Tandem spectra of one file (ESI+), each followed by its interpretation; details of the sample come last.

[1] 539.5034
**W, <5%** 83.085 95.084 97.100 [C7H13+] 111.116 163.150 177.164 [C13H21+] 191.179 248.247 266.254
**M, 5-25%** 121.099 135.118 149.132 [C11H17+] 229.216 [C14H29O2+] 247.242 [C18H31+] 283.263 [C18H35O2+]
**S, 25-60%** 265.252 [C18H33O+] 312.300
**Vs, >60%** 311.295 [C20H39O2+]
Call: Ion formula C34H67O4+; adduct and structure open. Confidence 1.00. tR 559 s.

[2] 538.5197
**W, <5%** 283.278 523.525
**M, 5-25%** 236.236 [C16H30N+] 252.267 [C17H34N+] 265.271 282.279 [C18H36NO+] 502.496 [C34H64NO+ (loss of 2 H2O)] 520.440 522.517
**S, 25-60%** 521.514
**Vs, >60%** 264.269 [C18H34N+] 520.510 [C34H66NO2+ (loss of H2O)]
Call: Head-group and chain ions give ceramide: Cer 18:1;O2/16:0, C34H67NO3, [M+H]+. tR 586 s.

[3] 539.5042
**W, <5%** 95.083 163.147 [C12H19+] 229.215 [C14H29O2+] 262.254
**M, 5-25%** 83.083 97.101 [C7H13+] 121.100 135.115 149.133 [C11H17+] 247.241 [C18H31+] 248.243 266.255 283.265 [C18H35O2+] 312.299
**S, 25-60%** 265.252 [C18H33O+]
**Vs, >60%** 311.295 [C20H39O2+]
Call: Ion formula C34H67O4+; adduct and structure open. Class: Fatty Acyls. Confidence 1.00. tR 557 s.

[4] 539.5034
**W, <5%** 83.086 [C6H11+] 97.100 135.117 139.110 177.163 229.215 [C14H29O2+] 248.243 313.302
**M, 5-25%** 121.102 [C9H13+] 149.132 [C11H17+] 247.241 [C18H31+] 265.253 [C18H33O+] 266.255 283.262 [C18H35O2+] 312.298
**Vs, >60%** 311.295 [C20H39O2+]
Call: Ion formula C34H67O4+; adduct and structure open. Class: Fatty Acyls. Confidence 1.00. tR 558 s.

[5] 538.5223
**W, <5%** 121.095 123.043 [C7H7O2+] 190.167 237.238 300.268 489.807 520.396
**M, 5-25%** 236.238 [C16H30N+] 252.270 [C17H34N+] 265.272 282.281 [C18H36NO+] 502.499 [C34H64NO+ (loss of 2 H2O)] 503.490 521.521 522.525
**Vs, >60%** 264.270 [C18H34N+] 520.510 [C34H66NO2+ (loss of H2O)]
Call: Lipid: Cer 18:1;O2/16:0 (C34H67NO3, [M+H]+). tR 585 s.

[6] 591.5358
**W, <5%** 95.086 97.101 149.133 [C11H17+] 163.148 [C12H19+] 263.234 266.259
**M, 5-25%** 83.085 [C6H11+] 247.243 [C18H31+] 265.252 [C18H33O+] 312.296
**S, 25-60%** 588.505 589.514
**Vs, >60%** 311.295 [C20H39O2+]
Call: Ion formula C38H71O4+; adduct and structure open. Class: Fatty Acyls. Confidence 0.98. tR 566 s.

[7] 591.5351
**W, <5%** 121.101 135.117 [C10H15+] 266.256
**M, 5-25%** 247.243 [C18H31+] 265.253 [C18H33O+] 312.298
**Vs, >60%** 311.295 [C20H39O2+]
Call: Ion formula C38H71O4+; adduct and structure open. Confidence 0.94. tR 570 s.

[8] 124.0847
**W, <5%** 83.060 [C4H7N2+ (loss of C2H3N)] 121.966 122.085
**Vs, >60%** 124.087 [precursor]
Call: Ion formula C6H10N3+; adduct and structure open. Confidence 0.91. tR 580 s.

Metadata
Sample origin: Homo sapiens
MS platform: impact
Sample: material: feces; clinical group: healthy; method: C18 reverse phase, ESI positive, Maxis Impact HD; time: day 24; extract: ethanol-water (9:1)
Title: Malawi Legume Study
Repository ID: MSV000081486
